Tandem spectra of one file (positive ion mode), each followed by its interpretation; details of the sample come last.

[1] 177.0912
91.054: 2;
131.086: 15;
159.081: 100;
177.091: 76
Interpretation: Ion C11H13O2+, likely [M+H]+ of C11H12O2; structure open. Estimated probability 0.77. It comes off at 474 s.
Peak assignments: 177.091 = precursor; 159.081 = C11H11O+; 131.086 = C10H11+

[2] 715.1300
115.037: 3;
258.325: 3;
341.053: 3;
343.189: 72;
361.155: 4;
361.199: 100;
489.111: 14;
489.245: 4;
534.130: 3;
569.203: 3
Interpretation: Unassigned. It comes off at 472 s.

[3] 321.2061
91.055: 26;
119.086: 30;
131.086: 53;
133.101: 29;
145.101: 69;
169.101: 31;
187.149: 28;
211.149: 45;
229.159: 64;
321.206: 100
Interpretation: Ion C19H29O4+, likely [M+H]+ of C19H28O4; structure open. Estimated probability 0.80. It comes off at 488 s.
Peak assignments: 321.206 = precursor; 229.159 = C16H21O+; 211.149 = C16H19+; 187.149 = C14H19+; 169.101 = C13H13+; 145.101 = C11H13+; 133.101 = C10H13+; 131.086 = C10H11+; 119.086 = C9H11+; 91.055 = C7H7+

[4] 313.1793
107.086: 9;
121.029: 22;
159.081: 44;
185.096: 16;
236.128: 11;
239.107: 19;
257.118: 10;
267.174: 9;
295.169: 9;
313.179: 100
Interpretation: Ion formula C20H25O3+; adduct and structure open. Estimated probability 0.99. It comes off at 484 s.
Peak assignments: 313.179 = precursor; 295.169 = C20H23O2+; 267.174 = C19H23O+; 257.118 = C16H17O3+; 239.107 = C16H15O2+; 185.096 = C13H13O+; 159.081 = C11H11O+; 121.029 = C7H5O2+; 107.086 = C8H11+

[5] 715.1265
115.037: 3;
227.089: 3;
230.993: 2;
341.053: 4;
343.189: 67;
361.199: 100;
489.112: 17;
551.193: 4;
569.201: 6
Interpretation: Unknown. It comes off at 483 s.

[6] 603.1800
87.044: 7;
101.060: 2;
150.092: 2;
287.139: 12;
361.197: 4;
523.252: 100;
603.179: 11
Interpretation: Unassigned. It comes off at 484 s.

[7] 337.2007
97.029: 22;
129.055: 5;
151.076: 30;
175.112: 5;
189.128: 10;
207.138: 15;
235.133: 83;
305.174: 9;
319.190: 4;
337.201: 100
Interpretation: Ion C19H29O5+, likely [M+H]+ of C19H28O5; structure open. Estimated probability 0.83. It comes off at 473 s.
Peak assignments: 337.201 = precursor; 319.190 = C19H27O4+; 305.174 = C18H25O4+; 235.133 = C14H19O3+; 207.138 = C13H19O2+; 189.128 = C13H17O+; 175.112 = C12H15O+; 151.076 = C9H11O2+; 129.055 = C6H9O3+; 97.029 = C5H5O2+

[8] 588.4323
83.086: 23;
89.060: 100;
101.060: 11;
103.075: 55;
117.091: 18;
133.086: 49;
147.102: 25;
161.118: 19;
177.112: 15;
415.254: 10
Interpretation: Ion C28H62NO11+, likely [M+NH4]+ of C28H58O11; structure open. Estimated probability 0.99. It comes off at 471 s.
Candidates for C28H58O11 [M+NH4]+, with the chance of each: 0.09 OCCCCCCCCCCOCCOCCOCCOCCOCCOCCOCCOCCOCCO (in silico); 0.07 CCCCCCCCOCCOCCOCCOCCOCCOCCOCCOCCOCCOCCO; 0.04 CCCCCCCOCCOCCOCCOCCOCCOCCOCCOCCOCCOCCOC; 0.80 none of these
Peak assignments: 415.254 = C18H39O10+; 177.112 = C8H17O4+; 161.118 = C8H17O3+; 147.102 = C7H15O3+; 133.086 = C6H13O3+; 117.091 = C6H13O2+; 103.075 = C5H11O2+; 101.060 = C5H9O2+; 89.060 = C4H9O2+; 83.086 = C6H11+

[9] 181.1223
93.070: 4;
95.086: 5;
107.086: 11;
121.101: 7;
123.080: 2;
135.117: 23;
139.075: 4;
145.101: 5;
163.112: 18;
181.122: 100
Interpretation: Level 2: Dihydroactinidiolide | C11H16O2 | [M+H]+ | C1(C)(C)CCCC2(C)OC(=O)C=C12 A positional isomer or stereoisomer could give the same spectrum. Compound class: Organoheterocyclic compounds / Benzofurans. It comes off at 470 s.
Peak assignments: 181.122 = precursor; 163.112 = C11H15O+; 145.101 = C11H13+; 139.075 = C8H11O2+; 135.117 = C10H15+; 123.080 = C8H11O+; 121.101 = C9H13+; 107.086 = C8H11+; 95.086 = C7H11+; 93.070 = C7H9+

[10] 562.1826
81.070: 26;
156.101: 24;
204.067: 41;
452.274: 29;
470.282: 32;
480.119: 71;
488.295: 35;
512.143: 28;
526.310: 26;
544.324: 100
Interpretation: Unknown. It comes off at 465 s.

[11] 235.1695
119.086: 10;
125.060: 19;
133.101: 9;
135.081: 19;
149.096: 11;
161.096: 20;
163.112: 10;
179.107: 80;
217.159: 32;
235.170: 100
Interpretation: Ion C15H23O2+, likely [M+H]+ of C15H22O2; structure open. Estimated probability 0.84. It comes off at 487 s.
Peak assignments: 235.170 = precursor; 217.159 = C15H21O+; 179.107 = C11H15O2+; 163.112 = C11H15O+; 161.096 = C11H13O+; 149.096 = C10H13O+; 135.081 = C9H11O+; 133.101 = C10H13+; 125.060 = C7H9O2+; 119.086 = C9H11+

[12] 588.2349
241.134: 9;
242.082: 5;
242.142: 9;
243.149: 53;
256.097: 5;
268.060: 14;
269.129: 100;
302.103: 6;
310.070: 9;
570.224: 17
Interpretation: Unassigned. It comes off at 489 s.

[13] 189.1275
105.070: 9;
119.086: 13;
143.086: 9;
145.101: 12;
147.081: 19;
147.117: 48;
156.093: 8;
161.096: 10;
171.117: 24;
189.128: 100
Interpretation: Ion formula C13H17O+; adduct and structure open. Estimated probability 1.00. It comes off at 495 s.
Peak assignments: 189.128 = precursor; 171.117 = C13H15+; 161.096 = C11H13O+; 156.093 = C12H12+•; 147.117 = C11H15+; 147.081 = C10H11O+; 145.101 = C11H13+; 143.086 = C11H11+; 119.086 = C9H11+; 105.070 = C8H9+

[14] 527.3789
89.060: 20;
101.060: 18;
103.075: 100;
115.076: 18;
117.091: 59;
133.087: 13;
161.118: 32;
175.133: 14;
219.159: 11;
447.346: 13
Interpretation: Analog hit: PPG (8) | CC(O)COC(C)COC(C)COC(C)COC(C)COC(C)COC(C)COC(C)CO | [M+H]+ | delta +44.0262 | +C2H4O. 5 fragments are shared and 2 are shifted. Ion C26H55O10+, neutral C26H54O10. The scaffold is a hypothesis. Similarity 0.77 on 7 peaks. It comes off at 466 s.
Peak assignments: 219.159 = C11H23O4+; 175.133 = C9H19O3+; 161.118 = C8H17O3+; 117.091 = C6H13O2+; 115.076 = C6H11O2+; 103.075 = C5H11O2+; 101.060 = C5H9O2+

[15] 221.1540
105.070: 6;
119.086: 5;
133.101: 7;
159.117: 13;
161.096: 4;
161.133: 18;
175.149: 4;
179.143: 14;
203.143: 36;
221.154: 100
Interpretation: Ion formula C14H21O2+; adduct and structure open. Estimated probability 0.99. It comes off at 490 s.
Peak assignments: 221.154 = precursor; 203.143 = C14H19O+; 179.143 = C12H19O+; 175.149 = C13H19+; 161.133 = C12H17+; 161.096 = C11H13O+; 159.117 = C12H15+; 133.101 = C10H13+; 119.086 = C9H11+; 105.070 = C8H9+

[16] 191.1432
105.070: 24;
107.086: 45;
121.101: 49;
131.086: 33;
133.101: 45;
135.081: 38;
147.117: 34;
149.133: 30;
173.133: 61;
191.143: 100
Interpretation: Ion formula C13H19O+; adduct and structure open. Estimated probability 1.00. It comes off at 491 s.
Peak assignments: 191.143 = precursor; 173.133 = C13H17+; 149.133 = C11H17+; 147.117 = C11H15+; 135.081 = C9H11O+; 133.101 = C10H13+; 131.086 = C10H11+; 121.101 = C9H13+; 107.086 = C8H11+; 105.070 = C8H9+

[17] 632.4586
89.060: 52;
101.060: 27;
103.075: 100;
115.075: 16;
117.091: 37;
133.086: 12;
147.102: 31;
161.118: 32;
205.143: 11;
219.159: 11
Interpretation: Ion C30H66NO12+, likely [M+NH4]+ of C30H62O12; structure open. Estimated probability 0.99. It comes off at 465 s.
Peak assignments: 219.159 = C11H23O4+; 205.143 = C10H21O4+; 161.118 = C8H17O3+; 147.102 = C7H15O3+; 133.086 = C6H13O3+; 117.091 = C6H13O2+; 115.075 = C6H11O2+; 103.075 = C5H11O2+; 101.060 = C5H9O2+; 89.060 = C4H9O2+

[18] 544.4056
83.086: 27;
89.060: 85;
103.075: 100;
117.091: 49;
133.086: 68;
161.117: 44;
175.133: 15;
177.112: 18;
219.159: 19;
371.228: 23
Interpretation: Ion C26H58NO10+, likely [M+NH4]+ of C26H54O10; structure open. Likely class: Organooxygen compounds. Estimated probability 0.98. It comes off at 468 s.
Candidates for C26H54O10 [M+NH4]+, with the chance of each: 0.10 OCCCCCCCCCCOCCOCCOCCOCCOCCOCCOCCOCCO (in silico); 0.04 CCCCCCCCC(O)COCCOCCOCCOCCOCCOCCOCCOCCO; 0.86 none of these
Peak assignments: 371.228 = C16H35O9+; 219.159 = C11H23O4+; 177.112 = C8H17O4+; 175.133 = C9H19O3+; 161.117 = C8H17O3+; 133.086 = C6H13O3+; 117.091 = C6H13O2+; 103.075 = C5H11O2+; 89.060 = C4H9O2+; 83.086 = C6H11+

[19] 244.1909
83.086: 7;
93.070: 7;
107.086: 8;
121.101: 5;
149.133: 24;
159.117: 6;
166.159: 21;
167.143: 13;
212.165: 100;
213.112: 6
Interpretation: Ion C13H26NO3+, likely [M+H]+ of C13H25NO3; structure open. Estimated probability 0.99. It comes off at 497 s.
Peak assignments: 212.165 = C12H22NO2+; 167.143 = C11H19O+; 166.159 = C11H20N+; 159.117 = C12H15+; 149.133 = C11H17+; 121.101 = C9H13+; 107.086 = C8H11+; 93.070 = C7H9+; 83.086 = C6H11+

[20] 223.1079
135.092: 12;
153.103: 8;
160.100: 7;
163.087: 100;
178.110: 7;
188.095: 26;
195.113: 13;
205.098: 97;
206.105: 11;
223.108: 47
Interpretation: Ion C11H15N2O3+, likely [M+H]+ of C11H14N2O3; structure open. Estimated probability 0.92. It comes off at 473 s.
Peak assignments: 223.108 = precursor; 206.105 = C11H14N2O2+•; 205.098 = C11H13N2O2+; 195.113 = C10H15N2O2+; 188.095 = C11H12N2O+•; 163.087 = C9H11N2O+; 153.103 = C8H13N2O+; 135.092 = C8H11N2+

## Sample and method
Source: Pseudo-nitzschia galaxiae
Acquired on: Q-Exactive
Study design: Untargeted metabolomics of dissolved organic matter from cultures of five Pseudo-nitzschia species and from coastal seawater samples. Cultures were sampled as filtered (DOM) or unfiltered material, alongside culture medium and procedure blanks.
This injection: extract: filtered (DOM); material: culture dissolved organic matter
Data set: Pseudonitzschia Metabolomes
